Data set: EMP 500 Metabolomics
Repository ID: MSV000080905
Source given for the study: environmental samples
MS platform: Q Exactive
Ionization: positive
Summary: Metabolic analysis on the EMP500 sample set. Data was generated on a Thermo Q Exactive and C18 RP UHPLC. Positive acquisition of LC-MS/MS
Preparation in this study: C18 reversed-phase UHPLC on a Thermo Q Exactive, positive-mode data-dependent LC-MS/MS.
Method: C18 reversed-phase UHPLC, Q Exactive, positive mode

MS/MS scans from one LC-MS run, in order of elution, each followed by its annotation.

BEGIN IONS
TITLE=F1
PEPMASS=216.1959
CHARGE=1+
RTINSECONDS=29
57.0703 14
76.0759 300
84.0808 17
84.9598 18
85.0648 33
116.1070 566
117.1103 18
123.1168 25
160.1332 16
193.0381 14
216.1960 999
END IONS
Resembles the [M+H]+ spectrum of 4-Hydroxy-1-(2-hydroxyethyl)-2,2,6,6-tetramethylpiperidine (CC1(C)CC(O)CC(C)(C)N1CCO, m/z 202.1802); the precursor differs by +CH2. Formula C12H25NO2, [M+H]+. Treat the relationship as a lead only.
Fragment ions: 216.1960 C12H26NO2+ precursor | 123.1168 C9H15+ | 116.1070 C6H14NO+ | 85.0648 C5H9O+ | 84.0808 C5H10N+ | 76.0759 C3H10NO+ | 57.0703 C4H9+

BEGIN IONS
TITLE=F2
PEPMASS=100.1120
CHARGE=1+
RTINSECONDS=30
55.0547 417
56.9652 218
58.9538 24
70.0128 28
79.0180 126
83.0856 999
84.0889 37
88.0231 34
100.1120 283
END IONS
Ion formula C6H14N+; adduct and structure open. Likely class: Organonitrogen compounds. Confidence 1.00.
Fragment ions: 100.1120 C6H14N+ precursor | 83.0856 C6H11+ | 55.0547 C4H7+

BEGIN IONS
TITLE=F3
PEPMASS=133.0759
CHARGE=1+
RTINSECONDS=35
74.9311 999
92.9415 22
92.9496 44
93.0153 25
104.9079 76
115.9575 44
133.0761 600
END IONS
Unknown.

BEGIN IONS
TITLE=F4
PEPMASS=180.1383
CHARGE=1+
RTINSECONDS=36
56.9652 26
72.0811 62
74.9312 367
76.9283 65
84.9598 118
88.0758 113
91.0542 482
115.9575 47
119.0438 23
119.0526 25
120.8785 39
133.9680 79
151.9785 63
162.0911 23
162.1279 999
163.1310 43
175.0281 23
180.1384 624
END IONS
Ion formula C11H18NO+; adduct and structure open. Likely class: Benzene and substituted derivatives. Confidence 1.00.
Fragment ions: 180.1384 C11H18NO+ precursor | 162.1279 C11H16N+ | 91.0542 C7H7+ | 88.0758 C4H10NO+ | 72.0811 C4H10N+

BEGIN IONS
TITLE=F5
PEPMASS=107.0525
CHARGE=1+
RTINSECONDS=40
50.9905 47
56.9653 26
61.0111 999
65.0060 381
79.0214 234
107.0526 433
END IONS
C4H11OS+; most likely C4H10OS as [M+H]+. No structure assigned. Confidence 0.97.
Fragment ions: 107.0526 C4H11OS+ precursor | 79.0214 C2H7OS+ | 65.0060 CH5OS+ | 61.0111 C2H5S+ | 50.9905 H3OS+
Candidates for C4H10OS [M+H]+, with the chance of each: Diethyl sulfoxide, CCS(=O)CC (0.31) | C=[SH](=O)CCC (0.04) | other (0.65)

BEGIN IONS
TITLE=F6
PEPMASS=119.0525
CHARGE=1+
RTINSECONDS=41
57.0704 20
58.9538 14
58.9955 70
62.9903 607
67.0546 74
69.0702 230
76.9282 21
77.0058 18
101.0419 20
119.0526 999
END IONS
C5H11OS+; most likely C5H10OS as [M+H]+. No structure assigned. Confidence 0.96.
Fragment ions: 119.0526 C5H11OS+ precursor | 69.0702 C5H9+ | 67.0546 C5H7+ | 62.9903 CH3OS+ | 58.9955 C2H3S+
Candidates for C5H10OS [M+H]+, with the chance of each: 3-methyl-1-sulfinylbutane, CC(C)CC=S=O (0.41) | 1-sulfinylpentane, CCCCC=[S+][O-] (in silico) (0.06) | 2-methyl-1-sulfinylbutane, CCC(C)C=S=O (0.05) | other (0.48)

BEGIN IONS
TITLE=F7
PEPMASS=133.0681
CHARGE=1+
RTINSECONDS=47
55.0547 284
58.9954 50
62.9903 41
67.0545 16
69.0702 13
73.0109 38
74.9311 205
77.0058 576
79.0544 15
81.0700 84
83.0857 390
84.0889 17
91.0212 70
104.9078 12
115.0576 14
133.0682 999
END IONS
Best ion formula, uncertain: C6H13OS+. Confidence 0.70.
Fragment ions: 133.0682 C6H13OS+ precursor | 91.0212 C3H7OS+ | 83.0857 C6H11+ | 81.0700 C6H9+ | 77.0058 C2H5OS+ | 73.0109 C3H5S+ | 62.9903 CH3OS+ | 58.9954 C2H3S+ | 55.0547 C4H7+

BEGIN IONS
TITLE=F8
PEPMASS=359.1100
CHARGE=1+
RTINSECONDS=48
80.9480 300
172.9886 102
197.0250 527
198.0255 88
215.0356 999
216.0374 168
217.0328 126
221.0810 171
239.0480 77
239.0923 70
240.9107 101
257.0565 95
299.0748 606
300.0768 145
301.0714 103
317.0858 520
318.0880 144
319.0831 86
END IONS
Unknown.

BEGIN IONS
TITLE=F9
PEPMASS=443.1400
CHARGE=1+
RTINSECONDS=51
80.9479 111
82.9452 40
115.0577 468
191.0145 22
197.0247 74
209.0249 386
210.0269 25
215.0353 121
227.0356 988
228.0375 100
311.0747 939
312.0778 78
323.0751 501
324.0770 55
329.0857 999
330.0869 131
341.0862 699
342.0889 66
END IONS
Unknown.

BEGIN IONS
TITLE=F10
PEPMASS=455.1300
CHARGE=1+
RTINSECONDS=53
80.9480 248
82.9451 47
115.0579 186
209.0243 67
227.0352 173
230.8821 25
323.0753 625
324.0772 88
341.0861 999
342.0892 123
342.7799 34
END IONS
Unassigned.

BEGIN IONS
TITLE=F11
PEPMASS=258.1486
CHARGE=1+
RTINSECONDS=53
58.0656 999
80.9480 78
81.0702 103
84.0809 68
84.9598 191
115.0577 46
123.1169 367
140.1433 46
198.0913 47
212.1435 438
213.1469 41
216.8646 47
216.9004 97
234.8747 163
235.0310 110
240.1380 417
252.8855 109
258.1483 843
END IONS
Ion formula C16H20NO2+; adduct and structure open. Confidence 0.98.
Fragment ions: 258.1483 C16H20NO2+ precursor | 240.1380 C16H18NO+ | 212.1435 C15H18N+ | 198.0913 C13H12NO+ | 123.1169 C9H15+ | 84.0809 C5H10N+ | 81.0702 C6H9+ | 58.0656 C3H8N+

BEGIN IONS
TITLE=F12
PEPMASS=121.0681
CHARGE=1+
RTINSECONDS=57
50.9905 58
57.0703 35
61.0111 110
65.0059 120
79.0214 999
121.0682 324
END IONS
Ion formula C5H13OS+; adduct and structure open. Confidence 1.00.
Fragment ions: 121.0682 C5H13OS+ precursor | 79.0214 C2H7OS+ | 65.0059 CH5OS+ | 61.0111 C2H5S+ | 50.9905 H3OS+
